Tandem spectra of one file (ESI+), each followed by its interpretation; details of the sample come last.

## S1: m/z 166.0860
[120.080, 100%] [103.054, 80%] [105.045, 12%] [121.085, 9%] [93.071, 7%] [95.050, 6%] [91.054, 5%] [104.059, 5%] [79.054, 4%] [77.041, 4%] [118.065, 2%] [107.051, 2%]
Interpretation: [M+H]+ of Phenylalanine (C9H11NO2); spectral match. NC(Cc1ccccc1)C(=O)O. (Carboxylic acids and derivatives). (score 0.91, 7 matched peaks). It comes off at 32 s.
Peak formulas, by exact mass: 120.080: C8H10N+ phenylalanine immonium; 118.065: C8H8N+ (CH4O2 lost); 103.054: C8H7+ (CH5NO2 lost); 93.071: C7H9+ (piece *Cc1ccccc1); 91.054: C7H7+ benzyl/tropylium; 79.054: C6H7+ (piece *c1ccccc1)

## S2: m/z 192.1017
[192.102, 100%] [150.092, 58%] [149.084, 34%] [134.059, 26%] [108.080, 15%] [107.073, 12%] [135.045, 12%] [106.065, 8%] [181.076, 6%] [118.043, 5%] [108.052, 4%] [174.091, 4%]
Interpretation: Ion formula C11H14NO2+; adduct and structure open. Class: Pyridines and derivatives. It comes off at 163 s.
Peak formulas, by exact mass: 192.102: C11H14NO2+ precursor; 174.091: C11H12NO+ (H2O lost); 150.092: C9H12NO+ (C2H2O lost); 149.084: C9H11NO+•; 134.059: C8H8NO+ (C3H6O lost); 108.080: C7H10N+ (C4H4O2 lost); 107.073: C7H9N+•; 106.065: C7H8N+ (C4H6O2 lost)

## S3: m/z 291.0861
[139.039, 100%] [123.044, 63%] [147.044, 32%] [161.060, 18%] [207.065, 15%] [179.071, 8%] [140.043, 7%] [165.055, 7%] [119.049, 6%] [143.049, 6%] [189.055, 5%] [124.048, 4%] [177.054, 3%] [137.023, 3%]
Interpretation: Level 2: epicatechin | C15H14O6 | [M+H]+ | Oc1cc(O)c2c(c1)OC(c1ccc(O)c(O)c1)C(O)C2 The spectrum does not separate it from 3`,4,4`,5,7-Pentahydroxyflavan (Oc1cc(O)c2c(c1)OC(c1ccc(O)c(O)c1)CC2O). Belongs to Phenylpropanoids and polyketides / Flavonoids. It comes off at 185 s.
Peak formulas, by exact mass: 207.065: C11H11O4+ (C4H4O2 lost); 189.055: C11H9O3+; 179.071: C10H11O3+; 177.054: C10H9O3+; 165.055: C9H9O3+; 161.060: C10H9O2+; 147.044: C9H7O2+; 143.049: C10H7O+; 139.039: C7H7O3+; 137.023: C7H5O3+; 123.044: C7H7O2+; 119.049: C8H7O+

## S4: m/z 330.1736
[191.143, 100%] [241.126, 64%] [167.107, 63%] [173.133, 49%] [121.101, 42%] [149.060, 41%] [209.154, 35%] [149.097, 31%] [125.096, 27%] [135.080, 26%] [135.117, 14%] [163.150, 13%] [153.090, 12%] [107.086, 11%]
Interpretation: Ion formula C16H28NO4S+; adduct and structure open. It comes off at 198 s.
Peak formulas, by exact mass: 241.126: C13H21O2S+ (C3H7NO2 lost); 209.154: C13H21O2+; 191.143: C13H19O+; 173.133: C13H17+; 167.107: C10H15O2+; 153.090: C9H13O2+; 149.097: C10H13O+; 149.060: C9H9O2+; 135.117: C10H15+; 135.080: C9H11O+; 125.096: C8H13O+; 121.101: C9H13+; 107.086: C8H11+

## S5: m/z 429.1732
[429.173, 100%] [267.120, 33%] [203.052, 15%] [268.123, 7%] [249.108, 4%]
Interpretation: C18H30NaO10+; most likely C18H30O10 as [M+Na]+. No structure assigned. It comes off at 231 s.
Candidates for C18H30O10 [M+Na]+, with the chance of each: CC(CC=CCC(C)C(CC(=O)O)OC1OC(CO)C(O)C(O)C1O)C(=O)O: 0.10; none of these: 0.90
Peak formulas, by exact mass: 429.173: C18H30NaO10+ precursor; 267.120: C12H20NaO5+; 249.108: C12H18NaO4+; 203.052: C6H12NaO6+

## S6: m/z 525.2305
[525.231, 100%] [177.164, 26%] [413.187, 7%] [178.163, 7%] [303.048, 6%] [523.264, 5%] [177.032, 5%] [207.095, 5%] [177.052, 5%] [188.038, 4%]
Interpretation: C24H38NaO11+; most likely C24H38O11 as [M+Na]+. No structure assigned. Class: Fatty Acyls. This ion alone may not settle the call. It comes off at 237 s.
Peak formulas, by exact mass: 525.231: C24H38NaO11+ precursor; 177.164: C13H21+; 177.052: C8H10NaO3+

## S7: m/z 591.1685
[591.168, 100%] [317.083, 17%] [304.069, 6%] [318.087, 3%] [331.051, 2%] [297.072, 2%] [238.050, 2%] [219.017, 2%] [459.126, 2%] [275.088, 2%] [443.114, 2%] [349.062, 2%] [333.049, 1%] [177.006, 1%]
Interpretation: C26H32NaO14+; most likely C26H32O14 as [M+Na]+. No structure assigned. Class: Flavonoids. It comes off at 238 s.
Candidates for C26H32O14 [M+Na]+, with the chance of each: O=C(CCc1ccc(O)cc1)c1c(O)cc(O)cc1OC1OC(COC2OCC(O)C(O)C2O)C(O)C(O)C1O: 0.08; Phloretin xylosyl-galactoside, O=C(CCc1ccc(O)cc1)c1c(O)cc(O)cc1OC1OC(CO)C(O)C(O)C1OC1OC(CO)C(O)C1O: 0.04; none of these: 0.88
Peak formulas, by exact mass: 591.168: C26H32NaO14+ precursor; 459.126: C21H24NaO10+; 443.114: C17H24NaO12+; 349.062: C9H17O14+; 331.051: C9H15O13+; 317.083: C11H18NaO9+; 304.069: C17H13NaO4+•; 297.072: C15H14NaO5+; 275.088: C13H16NaO5+

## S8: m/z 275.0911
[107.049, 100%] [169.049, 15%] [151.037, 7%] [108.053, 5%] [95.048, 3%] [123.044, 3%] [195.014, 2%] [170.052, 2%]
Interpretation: phloretin, O=C(CCc1ccc(O)cc1)c1c(O)cc(O)cc1O; C15H14O5, [M+H]+. No standard was run. Class: Linear 1,3-diarylpropanoids. It comes off at 240 s.
Candidates for C15H14O5 [M+H]+, with the chance of each: phloretin, O=C(CCc1ccc(O)cc1)c1c(O)cc(O)cc1O: 0.93; none of these: 0.07
Peak formulas, by exact mass: 169.049: C8H9O4+ (piece *CC(=O)c1c(O)cc(O)cc1O); 107.049: C7H7O+ hydroxybenzyl

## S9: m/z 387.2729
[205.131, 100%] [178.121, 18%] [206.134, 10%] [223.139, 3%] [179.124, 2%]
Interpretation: Ion formula C20H36N4NaO2+; adduct and structure open. It comes off at 248 s.
Peak formulas, by exact mass: 205.131: C10H18N2NaO+; 178.121: C9H17NNaO+

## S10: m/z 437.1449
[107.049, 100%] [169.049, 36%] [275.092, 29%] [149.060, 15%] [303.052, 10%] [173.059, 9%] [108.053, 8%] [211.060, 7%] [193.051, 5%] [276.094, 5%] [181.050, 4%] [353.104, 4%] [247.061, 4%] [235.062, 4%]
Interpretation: Phloridzin, C21H24O10, [M+H]+, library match (level 2). SMILES O=C(CCc1ccc(O)cc1)c1c(O)cc(O)cc1OC1OC(CO)C(O)C(O)C1O Regioisomers cannot be ruled out by MS2. Belongs to Phenylpropanoids and polyketides / Flavonoids. It comes off at 250 s.
Peak formulas, by exact mass: 353.104: C20H17O6+ (CH8O4 lost); 275.092: C15H15O5+; 247.061: C13H11O5+; 211.060: C10H11O5+; 181.050: C9H9O4+; 173.059: C11H9O2+; 169.049: C8H9O4+; 149.060: C9H9O2+; 107.049: C7H7O+

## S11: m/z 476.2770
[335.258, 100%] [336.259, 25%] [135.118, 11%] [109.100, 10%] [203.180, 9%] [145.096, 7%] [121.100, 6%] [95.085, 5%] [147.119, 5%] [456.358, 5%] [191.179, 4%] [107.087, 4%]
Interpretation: lysophosphatidylethanolamine; LPE 18:3; C23H42NO7P; [M+H]+. It comes off at 383 s.
Peak formulas, by exact mass: 335.258: C21H35O3+; 203.180: C15H23+; 191.179: C14H23+; 121.100: C9H13+; 107.087: C8H11+; 95.085: C7H11+

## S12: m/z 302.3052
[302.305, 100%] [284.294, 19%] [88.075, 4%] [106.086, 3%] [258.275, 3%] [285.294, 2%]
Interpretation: Ion formula C18H40NO2+; adduct and structure open. It comes off at 385 s.
Peak formulas, by exact mass: 302.305: C18H40NO2+ precursor; 284.294: C18H38NO+ (H2O lost); 106.086: C4H12NO2+; 88.075: C4H10NO+

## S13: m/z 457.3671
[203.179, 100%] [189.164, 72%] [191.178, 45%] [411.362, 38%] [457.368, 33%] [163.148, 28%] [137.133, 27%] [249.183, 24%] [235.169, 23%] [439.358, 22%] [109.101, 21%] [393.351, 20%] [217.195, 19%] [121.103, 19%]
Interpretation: Tentative: Oleanolic acid (C30H48O3, [M+H]+), CC1(C)CCC2(C(=O)O)CCC3(C)C(=CCC4C5(C)CCC(O)C(C)(C)C5CCC43C)C2C1, or a close isomer. Could also be Ursolic acid (CC1CCC2(C(=O)O)CCC3(C)C(=CCC4C5(C)CCC(O)C(C)(C)C5CCC43C)C2C1C). (Lipids and lipid-like molecules > Prenol lipids). It comes off at 401 s.
Peak formulas, by exact mass: 457.368: C30H49O3+ precursor; 439.358: C30H47O2+ (H2O lost); 411.362: C29H47O+ (CH2O2 lost); 393.351: C29H45+ (CH2O2 + H2O lost); 217.195: C16H25+; 203.179: C15H23+; 191.178: C14H23+; 189.164: C14H21+; 163.148: C12H19+; 109.101: C8H13+

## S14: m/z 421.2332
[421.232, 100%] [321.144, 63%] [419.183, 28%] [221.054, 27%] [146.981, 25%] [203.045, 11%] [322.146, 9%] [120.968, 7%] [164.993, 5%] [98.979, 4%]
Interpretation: C18H39NaO7P+; most likely C18H39O7P as [M+Na]+. No structure assigned. Class: Organic phosphoric acids and derivatives. It comes off at 439 s.
Candidates for C18H39O7P [M+Na]+, with the chance of each: Tri(butoxyethyl)phosphate, CCCCOCCOP(=O)(OCCOCCCC)OCCOCCCC: 0.17; none of these: 0.83
Peak formulas, by exact mass: 421.232: C18H39NaO7P+ precursor; 321.144: C12H27NaO6P+; 221.054: C6H15NaO5P+; 203.045: C6H13NaO4P+; 164.993: C2H7NaO5P+; 146.981: C2H5NaO4P+; 120.968: C2H2O4P+

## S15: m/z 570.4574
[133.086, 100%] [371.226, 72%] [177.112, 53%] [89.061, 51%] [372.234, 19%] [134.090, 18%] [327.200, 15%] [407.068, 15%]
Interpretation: C29H64NO9+; most likely C29H60O9 as [M+NH4]+. No structure assigned. Class: Organooxygen compounds. It comes off at 488 s.
Candidates for C29H60O9 [M+NH4]+, with the chance of each: CCCCCCCCCCCC(C)OCCOCCOCCOCCOCCOCCOCCOCCO: 0.26; CCCCCCCCCCCCCOCCOCCOCCOCCOCCOCCOCCOCCO: 0.14; CCCCCCCCCCC(CC)OCCOCCOCCOCCOCCOCCOCCOCCO (in silico): 0.04; CCCCCCC(CCCCCC)OCCOCCOCCOCCOCCOCCOCCOCCO (in silico): 0.03; none of these: 0.53
Peak formulas, by exact mass: 371.226: C16H35O9+; 327.200: C14H31O8+; 177.112: C8H17O4+; 133.086: C6H13O3+; 89.061: C4H9O2+

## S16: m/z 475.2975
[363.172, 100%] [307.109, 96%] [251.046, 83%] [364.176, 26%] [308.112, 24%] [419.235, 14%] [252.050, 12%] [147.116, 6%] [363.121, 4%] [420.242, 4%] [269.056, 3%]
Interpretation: C28H44O4P+; most likely C28H43O4P as [M+H]+. No structure assigned. Class: Organic phosphoric acids and derivatives. It comes off at 501 s.
Candidates for C28H43O4P [M+H]+, with the chance of each: bis(2,4-ditert-butylphenyl) hydrogen phosphate, CC(C)(C)c1ccc(OP(=O)(O)Oc2ccc(C(C)(C)C)cc2C(C)(C)C)c(C(C)(C)C)c1: 0.30; bis(2,6-ditert-butylphenyl) hydrogen phosphate, CC(C)(C)c1cccc(C(C)(C)C)c1OP(=O)(O)Oc1c(C(C)(C)C)cccc1C(C)(C)C: 0.07; CC(C)(C)CC(C)(C)c1ccc(OP(=O)(O)Oc2ccc(C(C)(C)CC(C)(C)C)cc2)cc1: 0.04; bis(3,5-ditert-butylphenyl) hydrogen phosphate, CC(C)(C)c1cc(OP(=O)(O)Oc2cc(C(C)(C)C)cc(C(C)(C)C)c2)cc(C(C)(C)C)c1: 0.03; none of these: 0.56
Peak formulas, by exact mass: 419.235: C24H36O4P+ (C4H8 lost); 363.172: C20H28O4P+; 307.109: C16H20O4P+; 251.046: C12H12O4P+; 147.116: C11H15+

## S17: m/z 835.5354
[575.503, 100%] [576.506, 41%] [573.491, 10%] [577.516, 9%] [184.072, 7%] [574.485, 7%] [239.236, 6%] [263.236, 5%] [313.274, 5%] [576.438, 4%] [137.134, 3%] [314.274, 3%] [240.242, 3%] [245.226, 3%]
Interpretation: C43H80O13P+; most likely C43H79O13P as [M+H]+. No structure assigned. Class: Glycerophospholipids. It comes off at 520 s.
Peak formulas, by exact mass: 577.516: C37H69O4+; 575.503: C37H67O4+; 573.491: C37H65O4+; 313.274: C19H37O3+; 263.236: C18H31O+; 239.236: C16H31O+

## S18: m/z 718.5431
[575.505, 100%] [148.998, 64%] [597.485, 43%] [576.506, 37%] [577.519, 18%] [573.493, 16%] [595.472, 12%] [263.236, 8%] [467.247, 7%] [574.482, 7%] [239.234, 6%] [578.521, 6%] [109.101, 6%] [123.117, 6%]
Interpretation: 1-palmitoyl-2-linoleoyl-glycero-3-phosphoethanol, CCCCCC=CCC=CCCCCCCCC(=O)OC(COC(=O)CCCCCCCCCCCCCCC)COP(=O)(O)OCC or a close isomer (C39H73O8P, [M+NH4]+). Class: Glycerophospholipids. It comes off at 539 s.
Candidates for C39H73O8P [M+NH4]+, with the chance of each: 1-palmitoyl-2-linoleoyl-glycero-3-phosphoethanol, CCCCCC=CCC=CCCCCCCCC(=O)OC(COC(=O)CCCCCCCCCCCCCCC)COP(=O)(O)OCC: 0.35; CCCCCC=CCC=CCCCCCCCC(=O)OCC(COP(=O)(O)OCC)OC(=O)CCCCCCCCCCCCCCC: 0.08; none of these: 0.57
Peak formulas, by exact mass: 597.485: C32H70O7P+; 595.472: C32H68O7P+; 577.519: C37H69O4+; 575.505: C37H67O4+; 574.482: C36H64NO4+; 263.236: C18H31O+; 123.117: C9H15+; 109.101: C8H13+

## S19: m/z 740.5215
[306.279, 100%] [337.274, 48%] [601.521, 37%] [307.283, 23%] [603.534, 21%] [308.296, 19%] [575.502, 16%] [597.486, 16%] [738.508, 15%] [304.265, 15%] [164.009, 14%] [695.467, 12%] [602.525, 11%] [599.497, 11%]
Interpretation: LNAPE 18:2/N-18:2, CCCCCC=CCC=CCCCCCCCC(=O)NCCOP(=O)(O)OCC(O)COC(=O)CCCCCCCC=CCC=CCCCCC or a close isomer (C41H74NO8P, [M+H]+). Class: Glycerophospholipids. It comes off at 555 s.
Candidates for C41H74NO8P [M+H]+, with the chance of each: LNAPE 18:2/N-18:2, CCCCCC=CCC=CCCCCCCCC(=O)NCCOP(=O)(O)OCC(O)COC(=O)CCCCCCCC=CCC=CCCCCC: 0.36; none of these: 0.64
Peak formulas, by exact mass: 695.467: C39H68O8P+ (C2H7N lost); 603.534: C39H71O4+; 601.521: C39H69O4+; 575.502: C37H67O4+; 337.274: C21H37O3+; 308.296: C20H38NO+; 306.279: C20H36NO+; 304.265: C20H34NO+

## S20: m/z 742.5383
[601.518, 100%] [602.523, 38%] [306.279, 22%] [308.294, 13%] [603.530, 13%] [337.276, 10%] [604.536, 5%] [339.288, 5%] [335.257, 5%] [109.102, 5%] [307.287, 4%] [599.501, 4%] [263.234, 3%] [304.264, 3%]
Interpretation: Level 3: PE 36:3 | C41H76NO8P | [M+H]+. It comes off at 565 s.
Peak formulas, by exact mass: 601.518: C39H69O4+; 599.501: C39H67O4+; 339.288: C21H39O3+; 335.257: C21H35O3+; 308.294: C20H38NO+; 306.279: C20H36NO+; 109.102: C8H13+

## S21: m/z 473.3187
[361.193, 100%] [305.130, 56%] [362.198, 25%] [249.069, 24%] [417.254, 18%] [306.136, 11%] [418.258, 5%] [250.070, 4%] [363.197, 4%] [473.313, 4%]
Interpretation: C29H46O3P+; most likely C29H45O3P as [M+H]+. No structure assigned. Class: Benzene and substituted derivatives. It comes off at 589 s.
Candidates for C29H45O3P [M+H]+, with the chance of each: CC(C)(C)c1ccc(OP(C)(=O)Oc2ccc(C(C)(C)C)cc2C(C)(C)C)c(C(C)(C)C)c1: 0.25; bis(2,4-ditert-butylphenyl) methyl phosphite, COP(Oc1ccc(C(C)(C)C)cc1C(C)(C)C)Oc1ccc(C(C)(C)C)cc1C(C)(C)C: 0.14; Cc1cc(C(C)(C)C)c(OP(O)Oc2ccc(C(C)(C)C)cc2C(C)(C)C)c(C(C)(C)C)c1: 0.11; none of these: 0.50
Peak formulas, by exact mass: 473.313: C29H46O3P+ precursor; 417.254: C25H38O3P+ (C4H8 lost); 361.193: C21H30O3P+; 305.130: C17H22O3P+

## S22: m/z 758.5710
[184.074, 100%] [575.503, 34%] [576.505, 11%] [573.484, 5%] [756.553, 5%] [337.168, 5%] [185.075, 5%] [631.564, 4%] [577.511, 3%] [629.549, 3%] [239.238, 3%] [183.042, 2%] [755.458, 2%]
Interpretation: [M+H]+ of PC 34:2, C42H80NO8P (rule-based lipid annotation). It comes off at 597 s.
Peak formulas, by exact mass: 575.503: C37H67O4+; 184.074: C5H15NO4P+

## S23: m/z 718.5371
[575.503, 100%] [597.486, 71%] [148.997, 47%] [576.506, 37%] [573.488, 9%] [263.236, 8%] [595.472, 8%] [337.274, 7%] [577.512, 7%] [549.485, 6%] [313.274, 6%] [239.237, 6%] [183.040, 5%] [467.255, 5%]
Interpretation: 1-palmitoyl-2-linoleoyl-glycero-3-phosphoethanol, CCCCCC=CCC=CCCCCCCCC(=O)OC(COC(=O)CCCCCCCCCCCCCCC)COP(=O)(O)OCC or a close isomer (C39H73O8P, [M+NH4]+). Class: Glycerophospholipids. It comes off at 598 s.
Candidates for C39H73O8P [M+NH4]+, with the chance of each: 1-palmitoyl-2-linoleoyl-glycero-3-phosphoethanol, CCCCCC=CCC=CCCCCCCCC(=O)OC(COC(=O)CCCCCCCCCCCCCCC)COP(=O)(O)OCC: 0.34; CCCCCC=CCC=CCCCCCCCC(=O)OCC(COP(=O)(O)OCC)OC(=O)CCCCCCCCCCCCCCC: 0.08; none of these: 0.58
Peak formulas, by exact mass: 597.486: C32H70O7P+; 595.472: C32H68O7P+; 575.503: C37H67O4+; 573.488: C37H65O4+; 549.485: C35H65O4+; 337.274: C21H37O3+; 313.274: C19H37O3+; 263.236: C18H31O+; 239.237: C16H31O+

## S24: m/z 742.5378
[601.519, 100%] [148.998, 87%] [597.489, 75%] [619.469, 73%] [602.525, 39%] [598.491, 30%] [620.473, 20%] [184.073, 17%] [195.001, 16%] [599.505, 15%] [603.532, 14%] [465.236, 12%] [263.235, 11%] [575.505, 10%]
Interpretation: Ion formula C41H77NO8P+; adduct and structure open. Class: Glycerophospholipids. It comes off at 598 s.
Peak formulas, by exact mass: 619.469: C34H68O7P+; 603.532: C39H71O4+; 601.519: C39H69O4+; 599.505: C39H67O4+; 597.489: C39H65O4+; 575.505: C37H67O4+; 184.073: C5H15NO4P+

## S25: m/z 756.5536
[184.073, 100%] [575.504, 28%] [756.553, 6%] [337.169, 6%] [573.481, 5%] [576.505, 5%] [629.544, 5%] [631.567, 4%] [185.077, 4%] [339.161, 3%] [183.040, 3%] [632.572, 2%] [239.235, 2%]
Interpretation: Level 3: PC 34:3 | C42H78NO8P | [M+H]+. It comes off at 600 s.
Peak formulas, by exact mass: 756.553: C42H79NO8P+ precursor; 631.567: C41H75O4+; 575.504: C37H67O4+; 184.073: C5H15NO4P+

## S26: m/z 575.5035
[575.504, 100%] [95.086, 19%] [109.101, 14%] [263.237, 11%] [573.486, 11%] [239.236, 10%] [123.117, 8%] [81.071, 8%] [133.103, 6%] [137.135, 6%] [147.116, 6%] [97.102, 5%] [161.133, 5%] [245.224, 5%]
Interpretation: Ion formula C37H67O4+; adduct and structure open. Class: Glycerolipids. It comes off at 627 s.
Peak formulas, by exact mass: 575.504: C37H67O4+ precursor; 263.237: C18H31O+; 239.236: C16H31O+; 161.133: C12H17+; 147.116: C11H15+; 123.117: C9H15+; 109.101: C8H13+; 95.086: C7H11+; 81.071: C6H9+

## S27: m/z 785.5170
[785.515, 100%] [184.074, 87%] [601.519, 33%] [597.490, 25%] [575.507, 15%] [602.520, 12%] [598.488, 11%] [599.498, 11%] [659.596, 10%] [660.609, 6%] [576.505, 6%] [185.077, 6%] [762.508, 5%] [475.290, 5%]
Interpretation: Not annotated. It comes off at 630 s.

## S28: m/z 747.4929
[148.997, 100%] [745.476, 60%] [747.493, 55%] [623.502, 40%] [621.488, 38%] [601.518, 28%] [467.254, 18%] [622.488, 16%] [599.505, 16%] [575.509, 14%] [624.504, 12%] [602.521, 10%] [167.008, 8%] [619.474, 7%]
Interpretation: C41H73NaO8P+; most likely C41H73O8P as [M+Na]+. No structure assigned. Class: Glycerophospholipids. It comes off at 684 s.
Candidates for C41H73O8P [M+Na]+, with the chance of each: CCCCCC=CCC=CCCCCCCCC(=O)OCC(COP(=O)(O)OCC)OC(=O)CCCCCCCC=CCC=CCCCCC: 0.30; CCCCCC=CCC=CCC=CCC=CCCCC(=O)OC(COC(=O)CCCCCCCCCCCCCCC)COP(=O)(O)OCC: 0.11; none of these: 0.59
Peak formulas, by exact mass: 747.493: C41H73NaO8P+ precursor; 623.502: C39H68NaO4+; 599.505: C39H67O4+; 167.008: C2H9NaO5P+; 148.997: C2H7NaO4P+

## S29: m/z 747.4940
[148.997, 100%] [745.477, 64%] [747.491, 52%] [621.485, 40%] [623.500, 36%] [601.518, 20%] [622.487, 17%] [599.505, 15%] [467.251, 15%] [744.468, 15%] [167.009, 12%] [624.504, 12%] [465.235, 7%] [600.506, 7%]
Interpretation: C41H73NaO8P+; most likely C41H73O8P as [M+Na]+. No structure assigned. Class: Glycerophospholipids. It comes off at 720 s.
Candidates for C41H73O8P [M+Na]+, with the chance of each: CCCCCC=CCC=CCCCCCCCC(=O)OCC(COP(=O)(O)OCC)OC(=O)CCCCCCCC=CCC=CCCCCC: 0.30; CCCCCC=CCC=CCC=CCC=CCCCC(=O)OC(COC(=O)CCCCCCCCCCCCCCC)COP(=O)(O)OCC: 0.11; none of these: 0.59
Peak formulas, by exact mass: 747.491: C41H73NaO8P+ precursor; 623.500: C39H68NaO4+; 599.505: C39H67O4+; 467.251: C23H41NaO6P+; 167.009: C2H9NaO5P+; 148.997: C2H7NaO4P+

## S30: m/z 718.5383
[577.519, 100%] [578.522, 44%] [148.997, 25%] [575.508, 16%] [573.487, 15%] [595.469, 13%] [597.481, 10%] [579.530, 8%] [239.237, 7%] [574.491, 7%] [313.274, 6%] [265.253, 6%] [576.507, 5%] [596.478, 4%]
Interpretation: Fragments are those of a phosphatidylethanolamine. Mass fits PE 34:1, C39H76NO8P, as [M+H]+. It comes off at 788 s.
Peak formulas, by exact mass: 595.469: C32H68O7P+; 577.519: C37H69O4+; 573.487: C37H65O4+; 313.274: C19H37O3+; 265.253: C18H33O+; 239.237: C16H31O+

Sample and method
Source given for the study: food metagenome
Instrument: maXis
Study design: A diverse collection of food and beverage samples (fruit, vegetables, meat, fish, dairy, tea, coffee) was profiled by LC-MS for the Global FoodOmics project. The data support a Qemistree molecular-family analysis of food chemistry rather than a controlled comparison.
Material: Apple_raw
Data set: Qemistree Food data set with inputs
Repository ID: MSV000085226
